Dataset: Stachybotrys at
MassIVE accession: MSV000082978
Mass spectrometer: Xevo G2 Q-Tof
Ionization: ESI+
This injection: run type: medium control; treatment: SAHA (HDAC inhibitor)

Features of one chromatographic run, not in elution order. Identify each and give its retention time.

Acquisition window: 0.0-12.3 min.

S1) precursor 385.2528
132.0457: 3.8%; 149.0701: 3.0%; 150.0553: 3.3%;
177.0658: 100.0% C9H9N2O2+; 178.0709: 13.1%; 385.2475: 93.4% precursor
S2) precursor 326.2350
55.0545: 17.4% C4H7+; 57.0690: 9.4% C4H9+; 69.0711: 11.7%;
81.0712: 8.6%; 91.0567: 8.3%; 97.1012: 100.0% C7H13+;
98.1065: 7.8%; 105.0357: 8.3%; 109.1014: 25.3% C8H13+;
115.9796: 8.9%; 121.0157: 9.4%; 123.0444: 7.8% C7H7O2+;
124.0748: 12.5% C7H10NO+; 135.0786: 7.8%; 171.0589: 8.1%;
177.0892: 9.6%; 189.1650: 9.1%; 195.0538: 9.9%;
199.0569: 8.6%; 202.8973: 8.3%; 207.1745: 44.3% C14H23O+;
208.0103: 8.3%; 211.0358: 9.1%; 234.1037: 8.1%;
267.1875: 8.1%; 285.2758: 30.2%; 302.1864: 8.6%;
308.2234: 21.9% C18H30NO3+
S3) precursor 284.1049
79.0527: 8.6%; 82.0376: 8.3%; 103.0541: 10.0% C8H7+;
107.0854: 8.1%; 117.0699: 7.8% C9H9+; 140.0490: 75.8% C10H6N+;
148.9911: 11.2%; 149.1322: 8.8%; 151.0876: 8.3%;
159.0288: 8.1%; 165.1668: 8.3%; 167.0605: 100.0% C11H7N2+;
177.1676: 8.6%; 179.0657: 8.8%; 185.0708: 49.9% C11H9N2O+;
194.0313: 8.1%; 195.0533: 13.3%; 211.1164: 8.3%;
212.1042: 8.6%; 213.0661: 22.6% C12H9N2O2+; 229.1660: 8.8%;
231.1361: 10.2%; 238.0972: 91.5% C14H12N3O+; 239.0983: 15.9%;
242.1000: 9.0%; 249.1850: 9.5%; 251.1925: 15.4%;
265.2497: 8.3%
S4) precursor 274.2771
70.0660: 2.6% C4H8N+; 72.0439: 2.8% C3H6NO+; 72.0811: 0.7% C4H10N+;
78.0419: 0.7%; 88.0752: 2.6% C4H10NO+; 93.0565: 1.6%;
94.0653: 1.4%; 102.0920: 1.1% C5H12NO+; 105.0697: 0.6%;
106.0444: 0.6%; 106.0870: 4.8% C4H12NO2+; 107.0821: 0.6%;
108.9724: 1.0%; 125.0619: 0.7%; 135.9835: 0.6%;
159.9847: 0.6%; 179.1453: 0.7%; 182.0241: 1.1%;
182.9934: 0.9%; 186.1316: 0.7%; 191.9732: 0.8%;
203.9970: 0.6%; 230.2480: 1.4% C14H32NO+; 232.1346: 0.8%;
256.2634: 10.0% C16H34NO+; 257.2658: 2.0%; 264.0335: 0.6%;
274.2745: 100.0% precursor
S5) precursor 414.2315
107.0849: 2.2% C8H11+; 108.0445: 1.8% C6H6NO+; 119.0854: 1.7% C9H11+;
121.1046: 1.7%; 123.0432: 2.0% C7H7O2+; 133.1013: 1.8% C10H13+;
135.0797: 1.9% C9H11O+; 135.1175: 1.9% C10H15+; 148.0392: 5.3% C8H6NO2+;
149.0224: 4.2% C8H5O3+; 163.1113: 1.7% C11H15O+; 167.0599: 1.9%;
176.0339: 41.4% C9H6NO3+; 177.0407: 5.6% C9H7NO3+•; 178.0470: 4.9%;
180.0639: 2.0% C9H10NO3+; 181.0504: 2.1% C9H9O4+; 185.0698: 4.7%;
191.0589: 2.0%; 208.0608: 6.3% C10H10NO4+; 209.0647: 1.9%;
215.0573: 4.0%; 216.0653: 2.3% C12H10NO3+; 230.0798: 1.7% C13H12NO3+;
280.1429: 2.3%; 382.2036: 5.1%; 383.2020: 2.0%;
414.2272: 100.0% precursor
S6) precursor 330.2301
80.9486: 6.6%; 84.0420: 14.4%; 102.0545: 16.4% C4H8NO2+;
102.9689: 6.3%; 109.1005: 5.3% C8H13+; 130.0502: 55.4% C5H8NO3+;
131.9737: 6.8%; 134.1013: 5.6%; 137.1326: 6.0% C10H17+;
147.0761: 5.5%; 148.0603: 100.0% C5H10NO4+; 149.1286: 5.8%;
172.8607: 5.5%; 178.9268: 6.8%; 179.0712: 5.8%;
179.1075: 6.3% C11H15O2+; 183.1744: 10.9% C12H23O+; 201.1488: 5.6% C11H21O3+;
211.8645: 6.1%; 215.8773: 6.1%; 235.1589: 5.5%;
256.0335: 6.9%; 258.0659: 5.3%; 273.1456: 8.4%;
285.0390: 6.3%; 293.1803: 5.5%; 300.1093: 5.5%;
314.9045: 5.6%
S7) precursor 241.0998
91.0546: 6.1% C7H7+; 109.1011: 6.2%; 115.0541: 20.2% C9H7+;
133.0037: 4.9%; 137.9655: 6.7%; 140.0487: 77.1% C10H6N+;
141.0533: 7.0%; 142.0631: 8.1%; 155.0592: 5.0% C10H7N2+;
166.0541: 11.3%; 166.0703: 4.9%; 167.0611: 68.1% C11H7N2+;
168.0564: 6.9%; 168.0696: 9.8%; 169.0761: 21.4% C11H9N2+;
185.0686: 20.5%; 186.0752: 8.5%; 192.0683: 7.3%;
193.0767: 14.5% C13H9N2+; 194.0779: 14.7%; 203.0584: 4.9%;
205.0766: 9.9% C14H9N2+; 206.0833: 9.6%; 211.0859: 100.0% C13H11N2O+;
212.0865: 15.3%; 213.0696: 8.5%; 223.0871: 62.3% C14H11N2O+;
224.0850: 5.9%
S8) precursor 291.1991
79.0544: 26.1% C6H7+; 81.0697: 23.6% C6H9+; 91.0545: 100.0% C7H7+;
93.0692: 17.6% C7H9+; 105.0706: 45.4% C8H9+; 107.0853: 23.6% C8H11+;
109.1006: 35.8% C8H13+; 117.0701: 18.8% C9H9+; 119.0852: 32.3% C9H11+;
121.0998: 19.5% C9H13+; 128.0612: 30.4% C10H8+•; 129.0685: 45.4%;
130.0784: 15.8% C10H10+•; 131.0841: 57.8%; 133.0997: 17.8%;
136.0491: 16.1%; 143.0844: 20.1% C11H11+; 145.1013: 25.0% C11H13+;
157.0990: 16.3%; 159.1156: 29.3% C12H15+; 171.1179: 29.3%;
172.1218: 19.7%; 173.1316: 23.6% C13H17+; 189.1640: 18.8% C14H21+;
213.1625: 16.7% C16H21+; 227.1858: 16.1%; 255.1792: 15.2%;
273.1852: 15.4% C18H25O2+
S9) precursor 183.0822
51.0225: 3.9%; 56.9419: 11.4%; 72.9367: 7.3%;
77.0377: 16.9% C6H5+ phenyl; 90.9467: 5.6%; 95.0487: 13.3% C6H7O+;
97.9689: 14.2%; 105.0336: 100.0% C7H5O+ benzoyl; 106.0365: 13.5%;
113.9635: 22.7%; 118.9425: 4.2%; 131.9711: 6.7%;
141.9598: 4.5%
S10) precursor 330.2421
72.0826: 5.2%; 92.0485: 6.7% C6H6N+; 104.0483: 5.2% C7H6N+;
107.0499: 5.7% C7H7O+; 113.0716: 36.8% C5H9N2O+; 114.0528: 5.2%;
115.0572: 5.8%; 115.0865: 13.9% C5H11N2O+; 121.0650: 8.9% C8H9O+;
131.0841: 5.7%; 141.0636: 5.8%; 144.0846: 5.7%;
151.1093: 5.7%; 155.1428: 22.8% C10H19O+; 159.0751: 100.0% C6H11N2O3+;
160.0747: 10.1% C10H10NO+; 161.0789: 5.4%; 171.0817: 5.5%;
176.1128: 7.2%; 190.0792: 5.7%; 228.0890: 5.4%;
237.1825: 5.7%; 262.9852: 5.7%; 273.1443: 5.8%;
300.8586: 5.5%; 306.9086: 5.5%; 313.1764: 7.6%;
313.2133: 7.8% C16H29N2O4+
S11) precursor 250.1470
55.0543: 4.2% C4H7+; 69.0702: 3.0%; 77.0388: 3.7%;
83.0853: 4.0%; 92.0495: 13.7% C6H6N+; 93.0695: 4.9% C7H9+;
94.0649: 38.5% C6H8N+; 95.0489: 6.7% C6H7O+; 95.0854: 3.6%;
105.0448: 21.0%; 111.0801: 11.7% C7H11O+; 120.0440: 21.2% C7H6NO+;
121.0646: 3.2%; 139.0749: 14.6% C8H11O2+; 157.0851: 3.1%;
204.1377: 18.9% C13H18NO+; 205.1404: 3.0%; 232.1331: 100.0% C14H18NO2+;
233.1367: 21.3%
S12) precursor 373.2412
163.0398: 25.2% C9H7O3+; 165.0547: 100.0% C9H9O3+; 166.0559: 13.9%;
191.1772: 3.6%; 287.1442: 3.0%; 373.2367: 3.6% precursor
S13) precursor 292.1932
57.0692: 9.2%; 91.0539: 5.4%; 103.0545: 14.3% C8H7+;
105.0437: 6.2%; 105.0701: 4.2%; 120.0805: 100.0% C8H10N+;
121.0853: 10.2%; 143.0706: 3.5%; 166.0857: 22.9% C9H12NO2+;
167.0879: 5.5%; 175.1498: 3.9%; 181.9891: 3.3%;
187.1484: 3.0%; 292.1942: 6.3%
S14) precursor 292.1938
68.9967: 8.2% C3HO2+; 79.0540: 9.0% C6H7+; 81.0690: 6.3% C6H9+;
91.0540: 21.1% C7H7+; 97.0635: 14.9% C6H9O+; 105.0699: 13.8% C8H9+;
107.0495: 8.3% C7H7O+; 107.0848: 28.0% C8H11+; 109.0643: 21.1% C7H9O+;
109.1002: 13.7% C8H13+; 119.0847: 9.7% C9H11+; 123.0798: 6.2% C8H11O+;
124.0739: 6.4%; 125.0592: 37.5% C7H9O2+; 127.0738: 6.6%;
131.0859: 8.2% C10H11+; 143.0699: 81.9% C7H11O3+; 145.0999: 12.2% C11H13+;
185.1317: 6.8% C14H17+; 187.1483: 8.7% C14H19+; 197.1326: 15.5% C15H17+;
215.1428: 21.7% C15H19O+; 232.1304: 10.2%; 232.1707: 7.1%;
233.1517: 16.7% C15H21O2+; 251.1644: 9.8% C15H23O3+; 274.1804: 7.2% C17H24NO2+;
292.1909: 100.0% precursor
S15) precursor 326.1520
70.0633: 3.7%; 83.0822: 6.8%; 95.0845: 3.6%;
105.0470: 4.1%; 113.0349: 3.9%; 121.1010: 6.2% C9H13+;
127.0780: 3.6%; 135.1153: 3.8%; 140.0497: 25.8% C10H6N+;
167.0602: 100.0% C11H7N2+; 168.0636: 8.4%; 185.0718: 27.9% C11H9N2O+;
186.0755: 6.4%; 194.0708: 5.8% C12H8N3+; 195.0517: 4.4%;
208.1747: 3.4%; 212.0833: 4.6%; 221.0797: 3.4%;
271.2362: 6.7%; 280.1442: 60.3% C17H18N3O+; 280.1866: 3.4%;
281.1464: 8.2%; 285.2736: 4.1%; 299.0490: 3.4%;
300.1093: 3.5%; 310.1404: 3.6%; 323.0430: 3.9%;
326.1497: 18.7% precursor
S16) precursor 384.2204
95.0843: 8.2% C7H11+; 107.0847: 11.1% C8H11+; 120.0448: 9.3% C7H6NO+;
136.0022: 6.0%; 146.9188: 6.3%; 148.0393: 17.5% C8H6NO2+;
150.0772: 5.5%; 151.0371: 5.8%; 153.1401: 5.1%;
161.1299: 6.7%; 172.1220: 5.4%; 173.1332: 10.2% C13H17+;
176.0349: 78.3% C9H6NO3+; 177.0352: 7.6%; 189.9574: 5.2%;
191.1834: 5.7%; 202.0482: 5.1% C11H8NO3+; 204.0650: 5.4% C11H10NO3+;
232.1329: 40.3% C14H18NO2+; 233.1402: 5.1%; 268.0680: 5.1%;
271.1201: 5.5%; 326.1849: 9.2% C21H26O3+•; 355.1408: 5.4%;
366.2081: 7.4% C23H28NO3+; 369.2145: 5.4%; 375.1474: 5.7%;
384.2168: 100.0% precursor
S17) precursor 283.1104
91.0537: 15.9% C7H7+; 115.0526: 15.3%; 117.0682: 7.2%;
121.1013: 9.9%; 140.0482: 19.4% C10H6N+; 161.1002: 6.9%;
167.0607: 35.4% C11H7N2+; 168.0662: 24.3% C8H10NO3+; 168.9613: 9.2%;
172.0985: 9.5% C11H12N2+•; 182.0811: 9.2%; 183.0554: 8.5% C11H7N2O+;
184.0742: 7.2% C12H10NO+; 187.1180: 7.1%; 193.0732: 16.6% C10H11NO3+•;
195.0913: 12.0% C13H11N2+; 207.0547: 7.2% C13H7N2O+; 213.0688: 10.4%;
221.0725: 16.2%; 222.0770: 14.5% C14H10N2O+•; 223.0851: 10.6% C14H11N2O+;
237.1029: 10.2% C15H13N2O+; 238.9913: 7.8%; 247.0876: 10.1% C16H11N2O+;
252.0072: 7.8%; 265.0964: 74.8% C16H13N2O2+; 266.1036: 17.1% C16H14N2O2+•;
283.1067: 100.0% precursor
S18) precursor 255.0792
91.0533: 4.5% C7H7+; 125.0955: 3.9%; 127.0545: 7.2% C10H7+;
128.0498: 12.3% C9H6N+; 140.0511: 3.6%; 145.0656: 3.3%;
146.0591: 5.2% C9H8NO+; 153.0554: 3.3%; 154.0645: 47.7% C11H8N+;
155.0637: 15.0%; 179.0603: 3.7%; 181.0758: 42.8% C12H9N2+;
182.0795: 6.7%; 209.0696: 23.4% C13H9N2O+; 210.0733: 6.2%;
227.0809: 100.0% C13H11N2O2+; 228.0853: 9.5%; 237.0667: 14.1% C14H9N2O2+;
250.0959: 3.2%; 255.0766: 23.2% precursor
S19) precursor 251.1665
68.9969: 15.1% C3HO2+; 79.0545: 22.7% C6H7+; 81.0695: 31.5% C6H9+;
91.0537: 46.0% C7H7+; 93.0700: 28.1% C7H9+; 95.0861: 16.9% C7H11+;
97.0636: 93.6% C6H9O+; 105.0700: 60.9% C8H9+; 107.0849: 69.4% C8H11+;
109.0662: 19.7%; 109.1009: 83.2% C8H13+; 117.0681: 14.2%;
119.0857: 33.8% C9H11+; 121.1015: 23.5% C9H13+; 125.0597: 100.0% C7H9O2+;
125.0952: 25.4% C8H13O+; 131.0840: 17.0%; 139.0731: 15.6%;
141.0681: 16.4%; 143.0702: 78.3% C7H11O3+; 145.1013: 43.4% C11H13+;
147.1141: 14.7%; 171.1195: 14.0%; 173.1309: 13.7% C13H17+;
187.1475: 30.2% C14H19+; 215.1406: 15.4%; 233.1518: 21.9% C15H21O2+;
251.1634: 18.1% precursor

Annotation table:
S1 (385.2528): C23H33N2O3+; most likely C23H32N2O3 as [M+H]+. No structure assigned. Class: Isoindoles and derivatives. It comes off at 4.4 min.
Structure candidates for C23H32N2O3 [M+H]+, most likely first: 0.12 CC1CCC2C(C)(C)C(O)CCC2(C)C12Cc1c(O)cc3c(c1O2)C(N)=NC3; 0.05 CC1CCC2C(C)(C)C(O)CCC2(C)C12Cc1c(O)cc3c(c1O2)CNC3=N; 0.83 something else
S2 (326.2350): Composition C18H32NO4+; not identified further. It comes off at 7.2 min.
S3 (284.1049): C15H14N3O3+; most likely C15H13N3O3 as [M+H]+. No structure assigned. It comes off at 5.6 min.
Structure candidates for C15H13N3O3 [M+H]+, most likely first: 0.38 2-(9H-pyrido[3,4-b]indole-3-carbonylamino)propanoic acid, CC(NC(=O)c1cc2c(cn1)[nH]c1ccccc12)C(=O)O; 0.07 methyl 2-(9H-pyrido[3,4-b]indole-3-carbonylamino)acetate, COC(=O)CNC(=O)c1cc2c(cn1)[nH]c1ccccc12; 0.55 something else
S4 (274.2771): Composition C16H36NO2+; not identified further. It comes off at 7.0 min.
Structure candidates, most likely first: 0.35 Lauryldiethanolamine, CCCCCCCCCCCCN(CCO)CCO as [M+H]+; 0.11 Palmitic acid, CCCCCCCCCCCCCCCC(=O)O as [M+NH4]+; 0.54 something else
S5 (414.2315): C24H32NO5+; most likely C24H31NO5 as [M+H]+. No structure assigned. Class: Isoindoles and derivatives. It comes off at 6.1 min.
S6 (330.2301): C17H32NO5+; most likely C17H31NO5 as [M+H]+. No structure assigned. Class: Carboxylic acids and derivatives. It comes off at 7.2 min.
Structure candidates for C17H31NO5 [M+H]+, most likely first: 0.30 glutamate dodecanoic acid, CCCCCCCCCCCC(=O)NC(CCC(=O)O)C(=O)O; 0.70 something else
S7 (241.0998): C14H13N2O2+; most likely C14H12N2O2 as [M+H]+. No structure assigned. It comes off at 4.9 min.
Structure candidates for C14H12N2O2 [M+H]+, most likely first: 0.19 3-hydroxy-1-(9H-pyrido[3,4-b]indol-1-yl)propan-1-one, O=C(CCO)c1nccc2c1[nH]c1ccccc12 (in silico); 0.81 something else
S8 (291.1991): Composition C18H27O3+; not identified further. It comes off at 5.9 min.
S9 (183.0822): C13H10O, seen as [M+H]+; assigned to Benzophenone, O=C(c1ccccc1)c1ccccc1. Class: Benzene and substituted derivatives. It comes off at 7.1 min.
Structure candidates for C13H10O [M+H]+, most likely first: 0.92 Benzophenone, O=C(c1ccccc1)c1ccccc1; 0.08 something else
S10 (330.2421): C16H32N3O4+; most likely C16H31N3O4 as [M+H]+. No structure assigned. Class: Carboxylic acids and derivatives. It comes off at 5.5 min.
Structure candidates for C16H31N3O4 [M+H]+, most likely first: 0.14 5-(carbamoylamino)-2-(decanoylamino)pentanoic acid, CCCCCCCCCC(=O)NC(CCCNC(N)=O)C(=O)O (in silico); 0.86 something else
S11 (250.1470): Composition C14H20NO3+; not identified further. Class: Benzene and substituted derivatives. It comes off at 4.4 min.
S12 (373.2412): C23H33O4+; most likely C23H32O4 as [M+H]+. No structure assigned. Class: Prenol lipids. It comes off at 7.3 min.
Structure candidates for C23H32O4 [M+H]+, most likely first: 0.23 LL-Z1272.Episilon, CC(=CCc1c(O)cc(C)c(C=O)c1O)CCC1(C)C(C)CCC(=O)C1C; 0.17 Cc1cc(O)c2c(c1C=O)OC1(C2)C(C)CCC2C(C)(C)C(O)CCC21C; 0.05 CC1=C(Cc2c(O)cc(C)c(C=O)c2O)C2(C)CCC(O)C(C)(C)C2CC1; 0.55 something else
S13 (292.1932): Level 3: C17H25NO3 | [M+H]+ | Phe-C8:0 or isomer | CCCCCCCC(=O)NC(Cc1ccccc1)C(=O)O. It comes off at 6.8 min.
S14 (292.1938): Composition C17H26NO3+; not identified further. It comes off at 4.1 min.
S15 (326.1520): C18H20N3O3+; most likely C18H19N3O3 as [M+H]+. No structure assigned. It comes off at 7.5 min.
Structure candidates for C18H19N3O3 [M+H]+, most likely first: 0.12 CCC(C)C(NC(=O)c1cc2c(cn1)[nH]c1ccccc12)C(=O)O; 0.09 CCC(C)C(NC(=O)c1nccc2c1[nH]c1ccccc12)C(=O)O (in silico); 0.05 CC(C)CC(NC(=O)c1cc2c(cn1)[nH]c1ccccc12)C(=O)O; 0.74 something else
S16 (384.2204): Best ion formula, uncertain: C23H30NO4+. It comes off at 5.8 min.
S17 (283.1104): C16H15N2O3+; most likely C16H14N2O3 as [M+H]+. No structure assigned. It comes off at 4.9 min.
S18 (255.0792): Composition C14H11N2O3+; not identified further. It comes off at 5.4 min.
S19 (251.1665): Composition C15H23O3+; not identified further. It comes off at 4.1 min.
